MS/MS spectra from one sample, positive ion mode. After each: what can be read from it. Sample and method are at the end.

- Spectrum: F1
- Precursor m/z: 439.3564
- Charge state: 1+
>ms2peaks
[439.357,1000] = precursor
[421.349,177] = C30H45O+ (H2O lost)
[249.185,278] = C16H25O2+ (C14H22 lost)
[205.193,269]
[203.180,833] = C15H23+
[201.166,278]
[192.184,187]
[191.179,682] = C14H23+
[189.163,157] = C14H21+
[143.012,216]
The ion is C30H47O2+. Class: Prenol lipids. Estimated probability 0.99. Eluted at 493 s.

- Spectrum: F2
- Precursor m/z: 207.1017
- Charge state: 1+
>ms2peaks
[207.103,1000] = precursor
[192.080,47]
[177.088,101]
[176.084,740] = C11H12O2+•
[175.075,55] = C11H11O2+ (CH4O lost)
[162.063,29]
[161.060,87] = C10H9O2+ (C2H6O lost)
[151.076,50] = C9H11O2+ (C3H4O lost)
[147.081,28]
[133.064,35] = C9H9O+ (C3H6O2 lost)
The ion is C12H15O3+. Estimated probability 1.00. Eluted at 214 s.

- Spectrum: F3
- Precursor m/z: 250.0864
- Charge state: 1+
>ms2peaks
[250.086,1000] = precursor
[233.081,265]
[232.076,949] = C16H10NO+ (H2O lost)
[222.097,91]
[205.083,90]
[204.081,724] = C15H10N+ (CH2O2 lost)
[203.073,410] = C15H9N+•
[177.070,177] = C14H9+ (C2H3NO2 lost)
[176.063,115] = C14H8+•
[105.034,128] = C7H5O+ (C9H7NO lost)
Level 3: C16H11NO2 | [M+H]+ | 2-Cyano-3,3-diphenylacrylic acid or isomer | N#CC(C(=O)O)=C(c1ccccc1)c1ccccc1. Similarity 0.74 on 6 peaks. Eluted at 454 s.

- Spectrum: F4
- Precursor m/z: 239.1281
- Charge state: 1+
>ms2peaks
[239.129,1000] = precursor
[225.105,189]
[224.105,971] = C12H16O4+•
[211.096,118] = C11H15O4+ (C2H4 lost)
[209.080,312] = C11H13O4+ (C2H6 lost)
[198.088,603] = C10H14O4+•
[193.086,118] = C11H13O3+ (C2H6O lost)
[183.065,129] = C9H11O4+ (C4H8 lost)
[181.051,115]
[177.056,278]
Ion C13H19O4+, likely [M+H]+ of C13H18O4; structure open. Class: Phenol ethers. Estimated probability 0.96. Eluted at 315 s.
Structure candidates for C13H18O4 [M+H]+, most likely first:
0.37 Allyltetramethoxybenzene, C=CCc1cc(OC)c(OC)c(OC)c1OC
0.63 other

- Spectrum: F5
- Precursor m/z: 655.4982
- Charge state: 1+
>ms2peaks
[655.498,1000] = precursor
[459.280,92] = C20H43O11+ (C14H28 lost)
[329.302,143]
[265.163,98] = C12H25O6+
[221.140,116]
[177.112,211] = C8H17O4+
[133.087,444] = C6H13O3+
[117.091,86] = C6H13O2+
[99.116,82] = C7H15+
[89.060,219] = C4H9O2+
Ion C34H71O11+, likely [M+H]+ of C34H70O11; structure open. Class: Organooxygen compounds. Estimated probability 0.92. Eluted at 431 s.
Structure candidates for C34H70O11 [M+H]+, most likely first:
0.47 CCCCCCCCCCCCCCOCCOCCOCCOCCOCCOCCOCCOCCOCCOCCO
0.53 other

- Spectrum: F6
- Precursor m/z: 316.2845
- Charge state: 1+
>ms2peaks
[316.285,1000] = precursor
[314.664,101]
[255.232,277] = C16H31O2+ (C2H7NO lost)
[161.987,153]
[128.025,137]
[127.019,77]
[107.087,90]
[106.087,784] = C4H12NO2+
[93.057,65]
[88.076,146] = C4H10NO+
Ion C18H38NO3+, likely [M+H]+ of C18H37NO3; structure open. Class: Fatty Acyls. Estimated probability 0.91. Eluted at 371 s.
Structure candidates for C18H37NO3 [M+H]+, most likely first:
0.31 N,N-bis(2-hydroxyethyl)tetradecanamide, CCCCCCCCCCCCCC(=O)N(CCO)CCO
0.69 other

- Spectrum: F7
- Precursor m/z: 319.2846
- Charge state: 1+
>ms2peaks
[319.284,477] = precursor
[213.221,69]
[169.195,109]
[152.101,104]
[151.097,1000] = C6H15O4+ (C12H24 lost)
[133.086,287]
[113.132,179] = C8H17+
[99.117,115] = C7H15+
[89.061,456]
[85.102,168] = C6H13+
[M+H]+ of C18H38O4. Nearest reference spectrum Triethylene Glycol Monododecyl Ether, CCCCCCCCCCCCOCCOCCOCCO; the fit is partial, so an isomer is as likely. Chain isomers are possible. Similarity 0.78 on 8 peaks. Eluted at 400 s.

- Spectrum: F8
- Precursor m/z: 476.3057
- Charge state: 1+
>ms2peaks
[476.305,694] = precursor
[474.230,155]
[460.282,170]
[459.280,1000] = C20H43O11+ (NH3 lost)
[260.115,164]
[254.104,195]
[177.113,273] = C8H17O4+ (piece *CCOCCOCCOCCO)
[167.071,88] = C9H11O3+
[133.086,414] = C6H13O3+ (piece *CCOCCOCCO)
[89.060,230] = C4H9O2+ (piece *CCOCCO)
C20H42O11, seen as [M+NH4]+; assigned to decaethylene glycol, OCCOCCOCCOCCOCCOCCOCCOCCOCCOCCO. Estimated probability 0.98. Eluted at 182 s.
Structure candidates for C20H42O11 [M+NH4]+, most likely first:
0.98 decaethylene glycol, OCCOCCOCCOCCOCCOCCOCCOCCOCCOCCO
0.02 other

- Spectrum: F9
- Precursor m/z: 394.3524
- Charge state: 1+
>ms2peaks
[378.330,209]
[377.327,1000] = C21H45O5+ (NH3 lost)
[333.301,117] = C19H41O4+ (C2H7NO lost)
[230.152,41]
[195.124,214] = C8H19O5+ (C13H29N lost)
[177.113,108]
[151.097,95] = C6H15O4+
[133.087,180]
[113.133,45] = C8H17+
[89.061,100]
Ion C21H48NO5+, likely [M+NH4]+ of C21H44O5; structure open. Class: Organooxygen compounds. Estimated probability 0.97. Eluted at 417 s.
Structure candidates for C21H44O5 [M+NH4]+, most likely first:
0.24 2-[2-[2-(2-tridecoxyethoxy)ethoxy]ethoxy]ethanol, CCCCCCCCCCCCCOCCOCCOCCOCCO
0.10 2-[2-[2-[2-(11-methyldodecoxy)ethoxy]ethoxy]ethoxy]ethanol, CC(C)CCCCCCCCCCOCCOCCOCCOCCO
0.03 CCCCCCCCCC(C)CCOCCOCCOCCOCCO (in silico)
0.63 other

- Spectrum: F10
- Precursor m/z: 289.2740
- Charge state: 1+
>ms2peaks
[289.273,209] = precursor
[227.234,49]
[183.210,46] = C13H27+ (C4H10O3 lost)
[127.149,267] = C9H19+ (C8H18O3 lost)
[113.133,490] = C8H17+ (C9H20O3 lost)
[107.071,1000] = C4H11O3+ (C13H26 lost)
[100.123,46]
[99.118,283]
[89.060,144]
[85.101,455] = C6H13+
Ion C17H37O3+, likely [M+H]+ of C17H36O3; structure open. Estimated probability 0.94. Eluted at 415 s.
Structure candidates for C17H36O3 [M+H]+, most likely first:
0.39 2-(2-tridecoxyethoxy)ethanol, CCCCCCCCCCCCCOCCOCCO
0.04 2-[2-(11-methyldodecoxy)ethoxy]ethanol, CC(C)CCCCCCCCCCOCCOCCO
0.57 other

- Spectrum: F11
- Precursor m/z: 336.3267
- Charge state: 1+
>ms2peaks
[336.326,1000] = precursor
[320.301,185]
[319.299,697] = C22H39O+ (NH3 lost)
[301.288,240] = C22H37+ (H2O + NH3 lost)
[235.244,95]
[153.129,100]
[142.123,109] = C8H16NO+ (C14H26 lost)
[128.107,97] = C7H14NO+
[109.101,207] = C8H13+
[97.065,99] = C6H9O+
Tentative composition C22H42NO+. Estimated probability 0.81. Eluted at 497 s.

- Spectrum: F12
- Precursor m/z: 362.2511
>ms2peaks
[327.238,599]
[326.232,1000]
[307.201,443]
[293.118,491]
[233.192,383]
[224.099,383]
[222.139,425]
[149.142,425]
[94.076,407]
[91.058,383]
Unknown. Eluted at 207 s.

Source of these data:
Species: Homo sapiens
Instrument: maXis
Preparation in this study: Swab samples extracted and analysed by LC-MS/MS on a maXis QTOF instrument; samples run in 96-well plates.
Material: skin of right hand
Study: Amazon skin and environmental samples
Accession: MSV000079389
